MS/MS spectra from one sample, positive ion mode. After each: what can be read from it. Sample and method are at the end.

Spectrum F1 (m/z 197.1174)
197.1172:52[C11H17O3+ precursor] 179.1068:45[C11H15O2+ (H2O lost)] 165.0912:38[C10H13O2+ (CH4O lost)] 161.0962:16[C11H13O+ (2 H2O lost)] 151.1119:20[C10H15O+ (CH2O2 lost)] 137.0962:100[C9H13O+ (C2H4O2 lost)] 137.0599:47[C8H9O2+ (C3H8O lost)] 133.1014:16 123.0808:54 119.0859:72[C9H11+ (C2H6O3 lost)] 109.1017:29[C8H13+ (C3H4O3 lost)] 109.0653:26[C7H9O+ (C4H8O2 lost)] 105.0705:16[C8H9+ (C3H8O3 lost)] 95.0862:31[C7H11+] 95.0498:17[C6H7O+] 93.0706:20[C7H9+] 91.0549:25[C7H7+] 81.0707:19[C6H9+]
Composition C11H17O3+; not identified further. Eluted at 7.8 min.

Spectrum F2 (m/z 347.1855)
347.1863:100[C20H27O5+ precursor] 329.1753:67[C20H25O4+ (H2O lost)] 329.1381:48 315.1251:42 301.1801:45[C19H25O3+ (CH2O2 lost)] 301.1434:46[C18H21O4+ (C2H6O lost)] 287.1292:46[C17H19O4+ (C3H8O lost)] 283.1696:42[C19H23O2+ (CH2O2 + H2O lost)] 269.1183:46[C17H17O3+ (C3H10O2 lost)] 241.1223:58[C16H17O2+] 227.1070:48[C15H15O2+] 213.1280:45[C15H17O+] 199.1124:41[C14H15O+] 171.1170:47[C13H15+] 157.1014:42[C12H13+] 121.1011:47 119.0860:50[C9H11+] 105.0704:44[C8H9+]
Composition C20H27O5+; not identified further. Eluted at 7.8 min.

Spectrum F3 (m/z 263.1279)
263.1284:100[C15H19O4+ precursor] 245.1533:21 245.1168:31 222.0487:26 221.1159:25 217.1223:45[C14H17O2+ (CH2O2 lost)] 203.1065:69[C13H15O2+ (C2H4O2 lost)] 203.0698:30 189.1275:21[C13H17O+ (C2H2O3 lost)] 189.0908:34[C12H13O2+ (C3H6O2 lost)] 185.0965:22[C13H13O+ (C2H6O3 lost)] 175.1117:30[C12H15O+ (C3H4O3 lost)] 161.0960:34[C11H13O+] 159.1167:20[C12H15+] 157.1012:26[C12H13+] 147.0804:24[C10H11O+] 133.1012:23 119.0858:31[C9H11+]
Composition C15H19O4+; not identified further. Eluted at 7.8 min.

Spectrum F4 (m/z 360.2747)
343.2666:11 343.1531:14 342.2637:68[C19H36NO4+ (H2O lost)] 324.2531:35 315.1587:13 301.1438:14 190.1437:67[C9H20NO3+] 172.1332:57[C9H18NO2+] 158.1176:100[C8H16NO2+] 155.1063:17[C9H15O2+] 140.1070:71[C8H14NO+] 123.0807:29 107.0860:12[C8H11+] 99.0809:14[C6H11O+] 95.0861:47[C7H11+] 93.0705:12[C7H9+] 81.0706:19[C6H9+] 69.0708:13[C5H9+]
Ion C19H38NO5+, likely [M+H]+ of C19H37NO5; structure open. Eluted at 7.6 min.

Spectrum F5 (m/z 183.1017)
183.1018:27[C10H15O3+ precursor] 165.0910:15[C10H13O2+ (H2O lost)] 151.0753:16[C9H11O2+ (CH4O lost)] 141.0910:3 137.0961:10[C9H13O+ (CH2O2 lost)] 133.0648:6[C9H9O+ (CH6O2 lost)] 124.0839:7 123.0807:100 119.0858:4 109.0652:18[C7H9O+ (C3H6O2 lost)] 105.0703:13[C8H9+ (C2H6O3 lost)] 99.0446:23[C5H7O2+ (C5H8O lost)] 95.0861:16[C7H11+ (C3H4O3 lost)] 81.0706:7[C6H9+] 79.0550:6[C6H7+] 71.0500:4 67.0551:3
Composition C10H15O3+; not identified further. Eluted at 7.3 min.

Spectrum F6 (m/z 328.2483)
328.2499:92[C18H34NO4+ precursor] 311.2213:9 176.1282:52[C8H18NO3+] 159.1210:5 158.1176:100[C8H16NO2+] 141.0910:28 140.1070:51[C8H14NO+] 135.1167:6[C10H15+] 123.0807:26 112.1124:5[C7H14N+] 107.0860:5[C8H11+] 99.0810:9 98.0970:16 98.0605:8 95.0861:23 84.0451:6 81.0706:12 69.0708:8
[M+H]+ of C18H33NO4; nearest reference CC(C)CC1NC(=O)CCCCCCCC(C)OC(=O)CC1O, or a close isomer. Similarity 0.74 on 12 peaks. Eluted at 7.9 min.

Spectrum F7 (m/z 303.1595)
303.1600:100[C18H23O4+ precursor] 285.1491:44[C18H21O3+ (H2O lost)] 257.1539:43[C17H21O2+ (CH2O2 lost)] 243.1381:54[C16H19O2+ (C2H4O2 lost)] 243.1005:42 229.1216:32 215.1424:25 215.1070:34[C14H15O2+ (C4H8O2 lost)] 197.1326:32[C15H17+] 197.0965:27[C14H13O+] 183.1167:29[C14H15+] 173.0964:24[C12H13O+] 157.1014:30[C12H13+] 145.1011:25[C11H13+] 133.1014:24 119.0859:24[C9H11+] 95.0862:30[C7H11+] 81.0707:26[C6H9+]
Composition C18H23O4+; not identified further. Eluted at 7.7 min.

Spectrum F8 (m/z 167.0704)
167.0705:50[C9H11O3+ precursor] 149.0961:4 143.0703:4 140.0788:7 139.0754:100[C8H11O2+ (CO lost)] 125.0599:10[C7H9O2+ (C2H2O lost)] 121.1015:8 121.0651:4[C8H9O+ (CH2O2 lost)] 111.0809:3 109.0653:4 107.0860:10 107.0496:4 97.0654:8[C6H9O+ (C3H2O2 lost)] 93.0705:8[C7H9+ (C2H2O3 lost)] 81.0343:5[C5H5O+ (C4H6O2 lost)] 79.0550:5[C6H7+ (C3H4O3 lost)]
Composition C9H11O3+; not identified further. Eluted at 7.9 min.

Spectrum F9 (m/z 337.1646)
337.1642:94[C18H25O6+ precursor] 320.2219:80 319.1544:50[C18H23O5+ (H2O lost)] 259.1328:57[C16H19O3+ (C2H6O3 lost)] 235.1324:54 231.1377:53[C15H19O2+] 231.1015:55[C14H15O3+] 217.1222:62[C14H17O2+] 217.0862:51[C13H13O3+] 203.1067:52[C13H15O2+] 189.0913:54[C12H13O2+] 173.0960:48[C12H13O+] 171.1172:50[C13H15+] 145.0861:48[C7H13O3+] 123.0805:45 119.0858:46[C9H11+] 109.0651:46[C7H9O+] 73.0656:100[C4H9O+]
Composition C18H25O6+; not identified further. Eluted at 7.6 min.

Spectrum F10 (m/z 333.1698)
333.1713:100[C19H25O5+ precursor] 315.1605:56[C19H23O4+ (H2O lost)] 287.1656:64[C18H23O3+ (CH2O2 lost)] 287.1293:32[C17H19O4+ (C2H6O lost)] 273.1498:41[C17H21O3+ (C2H4O2 lost)] 273.1138:39[C16H17O4+ (C3H8O lost)] 269.1544:33[C18H21O2+ (CH2O2 + H2O lost)] 255.1387:35[C17H19O2+ (C2H6O3 lost)] 227.1432:32[C16H19O+] 227.1070:31[C15H15O2+] 213.1275:39[C15H17O+] 185.1326:29[C14H17+] 185.0959:35[C13H13O+] 171.1168:32[C13H15+] 157.1013:33[C12H13+] 145.1012:31[C11H13+] 107.0860:30[C8H11+] 95.0860:29[C7H11+]
Composition C19H25O5+; not identified further. Eluted at 7.6 min.

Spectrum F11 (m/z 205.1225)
205.1220:100[C13H17O2+ precursor] 187.1116:12[C13H15O+ (H2O lost)] 177.1272:6[C12H17O+ (CO lost)] 177.0909:6[C11H13O2+ (C2H4 lost)] 163.1117:8[C11H15O+ (C2H2O lost)] 163.0752:4[C10H11O2+ (C3H6 lost)] 159.1168:15[C12H15+ (CH2O2 lost)] 159.0804:6[C11H11O+ (C2H6O lost)] 149.0232:3 145.1011:16[C11H13+ (C2H4O2 lost)] 145.0647:9[C10H9O+ (C3H8O lost)] 135.1168:4[C10H15+ (C3H2O2 lost)] 135.0805:4[C9H11O+ (C4H6O lost)] 131.0856:8[C10H11+ (C3H6O2 lost)] 131.0491:5[C9H7O+ (C4H10O lost)] 119.0857:5[C9H11+ (C4H6O2 lost)] 117.0701:5[C9H9+ (C4H8O2 lost)] 105.0703:5[C8H9+]
Composition C13H17O2+; not identified further. Eluted at 7.5 min.

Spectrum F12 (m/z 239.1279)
239.1271:65[C13H19O4+ precursor] 221.1169:56 207.1015:47[C12H15O3+ (CH4O lost)] 179.1065:100[C11H15O2+ (C2H4O2 lost)] 179.0701:34[C10H11O3+ (C3H8O lost)] 163.0753:35[C10H11O2+ (C3H8O2 lost)] 161.0961:53[C11H13O+ (C2H6O3 lost)] 137.0961:78[C9H13O+] 125.0963:90[C8H13O+] 123.0806:38 119.0857:36[C9H11+] 111.0444:100[C6H7O2+] 109.1015:36[C8H13+] 109.0652:36[C7H9O+] 107.0860:46[C8H11+] 97.0653:39[C6H9O+] 95.0861:48[C7H11+] 85.0291:85[C4H5O2+]
Ion C13H19O4+, likely [M+H]+ of C13H18O4; structure open. Eluted at 7.6 min.

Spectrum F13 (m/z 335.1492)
335.1484:100[C18H23O6+ precursor] 317.1748:38 317.1383:38[C18H21O5+ (H2O lost)] 303.1242:27[C17H19O5+ (CH4O lost)] 289.1438:27[C17H21O4+ (CH2O2 lost)] 275.1285:46[C16H19O4+ (C2H4O2 lost)] 257.1544:27[C17H21O2+ (CH2O4 lost)] 257.1178:37[C16H17O3+ (C2H6O3 lost)] 229.1220:39 215.1070:39[C14H15O2+] 201.1277:29[C14H17O+] 201.0908:30[C13H13O2+] 187.1120:36[C13H15O+] 173.0963:30[C12H13O+] 159.1169:29[C12H15+] 145.1012:28[C11H13+] 119.0858:31[C9H11+] 95.0862:26[C7H11+]
Composition C18H23O6+; not identified further. Eluted at 7.8 min.

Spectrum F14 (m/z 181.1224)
181.1221:58[C11H17O2+ precursor] 163.1117:55[C11H15O+ (H2O lost)] 145.1012:22[C11H13+ (2 H2O lost)] 139.0754:14[C8H11O2+ (C3H6 lost)] 135.1169:20[C10H15+ (CH2O2 lost)] 135.0805:15[C9H11O+ (C2H6O lost)] 123.0806:62 121.1014:100 121.0650:25[C8H9O+ (C3H8O lost)] 119.0858:26[C9H11+ (C2H6O2 lost)] 109.0652:48[C7H9O+ (C4H8O lost)] 107.0860:24[C8H11+ (C3H6O2 lost)] 105.0703:19[C8H9+ (C3H8O2 lost)] 97.0653:21[C6H9O+ (C5H8O lost)] 95.0861:14[C7H11+ (C4H6O2 lost)] 95.0497:19[C6H7O+ (C5H10O lost)] 93.0705:32[C7H9+ (C4H8O2 lost)] 79.0550:19[C6H7+]
Composition C11H17O2+; not identified further. Eluted at 7.8 min.

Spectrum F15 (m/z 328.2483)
328.2495:93[C18H34NO4+ precursor] 311.2216:9 176.1281:54[C8H18NO3+] 159.1212:7 158.1176:100[C8H16NO2+] 141.0911:29 140.1070:51[C8H14NO+] 135.1171:5[C10H15+] 123.0807:23 116.1075:5[C6H14NO+] 112.1124:6[C7H14N+] 99.0809:8 98.0969:17 98.0605:8 95.0861:24 88.0400:5 81.0706:11 69.0707:6
Level 3: C18H33NO4 | [M+H]+ | CC(C)CC1NC(=O)CCCCCCCC(C)OC(=O)CC1O or isomer. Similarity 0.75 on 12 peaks. Eluted at 7.7 min.

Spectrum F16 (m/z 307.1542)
307.1548:100[C17H23O5+ precursor] 289.1444:46[C17H21O4+ (H2O lost)] 261.1477:45 247.1319:55 247.0935:37 229.1221:46[C15H17O2+ (C2H6O3 lost)] 219.1010:31 215.1065:39[C14H15O2+ (C3H8O3 lost)] 201.1273:41[C14H17O+] 201.0908:36[C13H13O2+] 187.1116:62[C13H15O+] 187.0754:31[C12H11O2+] 173.1325:31[C13H17+] 173.0960:49[C12H13O+] 159.1169:44[C12H15+] 145.1011:37[C11H13+] 119.0858:35[C9H11+] 107.0859:33[C8H11+]
Composition C17H23O5+; not identified further. Eluted at 7.6 min.

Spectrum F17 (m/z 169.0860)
169.0856:61[C9H13O3+ precursor] 151.0753:15[C9H11O2+ (H2O lost)] 141.0910:34[C8H13O2+ (CO lost)] 137.0597:14[C8H9O2+ (CH4O lost)] 127.0755:10[C7H11O2+ (C2H2O lost)] 124.0840:6 123.1170:16 123.0807:87 109.1016:6 109.0652:100[C7H9O+ (C2H4O2 lost)] 105.0704:7[C8H9+ (CH2O2 + H2O lost)] 99.0809:9[C6H11O+ (C3H2O2 lost)] 95.0861:20[C7H11+ (C2H2O3 lost)] 95.0497:11[C6H7O+ (C3H6O2 lost)] 91.0548:19[C7H7+ (C2H6O3 lost)] 81.0706:48[C6H9+ (C3H4O3 lost)] 79.0550:7[C6H7+ (C3H6O3 lost)] 67.0551:10[C5H7+]
Composition C9H13O3+; not identified further. Eluted at 7.3 min.
Possible structures (probability): 4,7-dioxononanoic acid, CCC(=O)CCC(=O)CCC(=O)O as [M+H-H2O]+ 7%; Epoxyoxophorone, CC1(C)CC(=O)C2OC2(C)C1=O as [M+H]+ 4%; none of these 89%

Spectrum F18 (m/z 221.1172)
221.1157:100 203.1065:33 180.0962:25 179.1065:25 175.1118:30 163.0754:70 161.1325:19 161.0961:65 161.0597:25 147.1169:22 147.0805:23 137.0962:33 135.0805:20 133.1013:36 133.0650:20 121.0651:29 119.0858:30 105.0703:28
Not annotated. Eluted at 7.6 min.

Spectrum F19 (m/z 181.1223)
181.1222:47[C11H17O2+ precursor] 163.1116:55[C11H15O+ (H2O lost)] 145.1011:24[C11H13+ (2 H2O lost)] 139.1116:13[C9H15O+ (C2H2O lost)] 135.1168:19[C10H15+ (CH2O2 lost)] 135.0804:15[C9H11O+ (C2H6O lost)] 123.0806:77 121.1014:100 121.0650:29[C8H9O+ (C3H8O lost)] 119.0858:26[C9H11+ (C2H6O2 lost)] 107.0859:23[C8H11+ (C3H6O2 lost)] 107.0495:19[C7H7O+ (C4H10O lost)] 105.0703:27[C8H9+ (C3H8O2 lost)] 97.0653:23[C6H9O+ (C5H8O lost)] 95.0861:16[C7H11+ (C4H6O2 lost)] 95.0497:35[C6H7O+ (C5H10O lost)] 93.0704:32[C7H9+ (C4H8O2 lost)] 79.0550:17[C6H7+]
Composition C11H17O2+; not identified further. Eluted at 7.6 min.

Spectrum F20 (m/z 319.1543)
319.1544:100[C18H23O5+ precursor] 301.1803:23 301.1439:37[C18H21O4+ (H2O lost)] 273.1488:34[C17H21O3+ (CH2O2 lost)] 259.1336:43[C16H19O3+ (C2H4O2 lost)] 241.1229:33[C16H17O2+ (C2H6O3 lost)] 231.1378:31[C15H19O2+ (C3H4O3 lost)] 227.1068:28[C15H15O2+ (C3H8O3 lost)] 213.1278:33[C15H17O+] 213.0917:23[C14H13O2+] 199.1120:30[C14H15O+] 185.0963:26[C13H13O+] 171.1169:27[C13H15+] 159.1172:23[C12H15+] 157.1012:28[C12H13+] 145.1013:24[C11H13+] 91.0549:48[C7H7+] 81.0707:23[C6H9+]
Composition C18H23O5+; not identified further. Eluted at 7.9 min.

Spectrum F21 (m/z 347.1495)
347.1494:100[C19H23O6+ precursor] 329.1750:48 329.1383:38[C19H21O5+ (H2O lost)] 301.1797:36 301.1432:45[C18H21O4+ (CH2O2 lost)] 287.1285:59[C17H19O4+ (C2H4O2 lost)] 283.1328:35[C18H19O3+ (CH2O2 + H2O lost)] 269.1172:43[C17H17O3+ (C2H6O3 lost)] 259.1330:36[C16H19O3+ (C3H4O3 lost)] 255.1387:35[C17H19O2+ (C2H4O4 lost)] 241.1220:54 227.1064:47 213.1277:37[C15H17O+] 199.1122:38[C14H15O+] 176.0741:37 157.1013:40[C12H13+] 119.0857:37[C9H11+] 107.0859:43[C8H11+]
Composition C19H23O6+; not identified further. Eluted at 7.3 min.

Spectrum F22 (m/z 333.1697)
333.1702:100[C19H25O5+ precursor] 315.1591:52[C19H23O4+ (H2O lost)] 287.1643:49[C18H23O3+ (CH2O2 lost)] 287.1279:29[C17H19O4+ (C2H6O lost)] 273.1486:45[C17H21O3+ (C2H4O2 lost)] 273.1127:38[C16H17O4+ (C3H8O lost)] 269.1533:33 255.1379:29[C17H19O2+ (C2H6O3 lost)] 245.1163:30 227.1425:33 227.1070:32[C15H15O2+] 213.1272:34[C15H17O+] 213.0916:30[C14H13O2+] 199.1118:32[C14H15O+] 185.0960:31[C13H13O+] 171.1173:36[C13H15+] 157.1006:34 107.0860:32[C8H11+]
Composition C19H25O5+; not identified further. Eluted at 7.5 min.

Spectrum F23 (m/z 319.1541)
319.1549:100[C18H23O5+ precursor] 301.1435:55[C18H21O4+ (H2O lost)] 273.1489:47[C17H21O3+ (CH2O2 lost)] 259.1333:60[C16H19O3+ (C2H4O2 lost)] 259.0944:29 255.1381:37[C17H19O2+ (CH2O2 + H2O lost)] 241.1222:38[C16H17O2+ (C2H6O3 lost)] 231.1378:34[C15H19O2+ (C3H4O3 lost)] 213.1275:40[C15H17O+] 199.1116:41[C14H15O+] 185.1323:33[C14H17+] 185.0957:34 171.1167:39[C13H15+] 159.1163:29[C12H15+] 157.1010:36[C12H13+] 145.1010:29[C11H13+] 119.0856:32[C9H11+] 91.0548:65[C7H7+]
Composition C18H23O5+; not identified further. Eluted at 7.5 min.

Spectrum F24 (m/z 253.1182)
253.1183:100[C12H17N2O4+ precursor] 222.0955:2 221.0922:29[C11H13N2O3+ (CH4O lost)] 194.1046:10[C10H14N2O2+•] 193.0983:11[C10H13N2O2+ (C2H4O2 lost)] 189.0662:6[C10H9N2O2+ (C2H8O2 lost)] 175.1120:1 175.0755:1[C11H11O2+ (CH6N2O2 lost)] 162.0755:2 161.0710:24[C9H9N2O+ (C3H8O3 lost)] 147.0807:1[C10H11O+] 147.0552:3[C8H7N2O+] 145.0760:1[C9H9N2+] 134.0836:2 133.1011:1 133.0762:3[C8H9N2+] 133.0650:1 121.0764:1[C7H9N2+]
Ion C12H17N2O4+, likely [M+H]+ of C12H16N2O4; structure open. Eluted at 7.3 min.

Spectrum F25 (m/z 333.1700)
333.1711:100[C19H25O5+ precursor] 315.1600:49[C19H23O4+ (H2O lost)] 287.1654:42[C18H23O3+ (CH2O2 lost)] 273.1497:39[C17H21O3+ (C2H4O2 lost)] 273.1138:33[C16H17O4+ (C3H8O lost)] 269.1546:33[C18H21O2+ (CH2O2 + H2O lost)] 259.1321:29 255.1380:36[C17H19O2+ (C2H6O3 lost)] 241.1222:27[C16H17O2+ (C3H8O3 lost)] 227.1428:33[C16H19O+] 227.1067:43[C15H15O2+] 213.1274:31[C15H17O+] 213.0909:29[C14H13O2+] 199.1121:34[C14H15O+] 171.1165:30[C13H15+] 159.1169:30[C12H15+] 157.1011:32[C12H13+] 145.1012:28[C11H13+]
Composition C19H25O5+; not identified further. Eluted at 7.8 min.

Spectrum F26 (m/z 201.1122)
173.1328:5 173.0964:10 171.1043:18 170.0965:14 159.1170:6 159.0804:7 155.0857:7 152.0789:6 151.0754:85[C9H11O2+ (CH6O2 lost)] 145.1012:10 133.0649:6[C9H9O+ (CH8O3 lost)] 131.0858:6 124.0842:7 123.0806:100 105.0703:21[C8H9+ (C2H8O4 lost)] 95.0861:22[C7H11+] 81.0706:15[C6H9+] 79.0549:7[C6H7+]
Composition C10H17O4+; not identified further. Eluted at 7.7 min.

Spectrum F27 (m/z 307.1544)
307.1549:100[C17H23O5+ precursor] 289.1446:39[C17H21O4+ (H2O lost)] 261.1483:37[C16H21O3+ (CH2O2 lost)] 247.1324:46 229.1224:49[C15H17O2+ (C2H6O3 lost)] 215.1069:37[C14H15O2+ (C3H8O3 lost)] 201.1275:41[C14H17O+] 187.1118:57[C13H15O+] 173.0961:45[C12H13O+] 161.0960:37[C11H13O+] 159.1170:47[C12H15+] 151.1119:48[C10H15O+] 145.1013:46[C11H13+] 133.1013:38 119.0859:42[C9H11+] 107.0860:61[C8H11+] 95.0862:39[C7H11+] 81.0706:37[C6H9+]
Ion C17H23O5+, likely [M+H]+ of C17H22O5; structure open. Eluted at 7.8 min.

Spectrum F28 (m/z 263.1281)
263.1287:100[C15H19O4+ precursor] 245.1534:33 245.1168:51 217.1222:56[C14H17O2+ (CH2O2 lost)] 203.1063:87[C13H15O2+ (C2H4O2 lost)] 203.0695:47 189.1275:33[C13H17O+ (C2H2O3 lost)] 189.0909:48[C12H13O2+ (C3H6O2 lost)] 175.1117:51[C12H15O+ (C3H4O3 lost)] 175.0754:34[C11H11O2+ (C4H8O2 lost)] 161.0959:48[C11H13O+] 157.1013:42[C12H13+] 149.0597:31[C9H9O2+] 147.1168:32[C11H15+] 145.1012:30[C11H13+] 133.1012:33 119.0859:35[C9H11+] 105.0704:33[C8H9+]
Composition C15H19O4+; not identified further. Eluted at 7.6 min.

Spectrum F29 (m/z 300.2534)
300.2535:9[C17H34NO3+ precursor] 255.1387:5 241.1233:7 186.1489:43[C10H20NO2+] 185.0808:6 173.1360:7 172.1331:100[C9H18NO2+] 154.1227:14[C9H16NO+] 140.1069:31[C8H14NO+] 123.0805:6 114.1281:48[C7H16N+] 109.1018:5[C8H13+] 100.1126:52[C6H14N+] 97.1016:9[C7H13+] 95.0861:18[C7H11+] 81.0706:6[C6H9+] 69.0707:5[C5H9+] 59.0501:5[C3H7O+]
Best ion formula, uncertain: C17H34NO3+. Eluted at 7.6 min.

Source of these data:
Source given for the study: environmental samples
Preparation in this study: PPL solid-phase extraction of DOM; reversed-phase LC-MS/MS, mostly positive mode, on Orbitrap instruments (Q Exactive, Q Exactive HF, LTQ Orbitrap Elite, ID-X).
This injection: method: laboratory 12; extract: PPL solid-phase extraction; material: algae extract 15% in marine DOM
Study: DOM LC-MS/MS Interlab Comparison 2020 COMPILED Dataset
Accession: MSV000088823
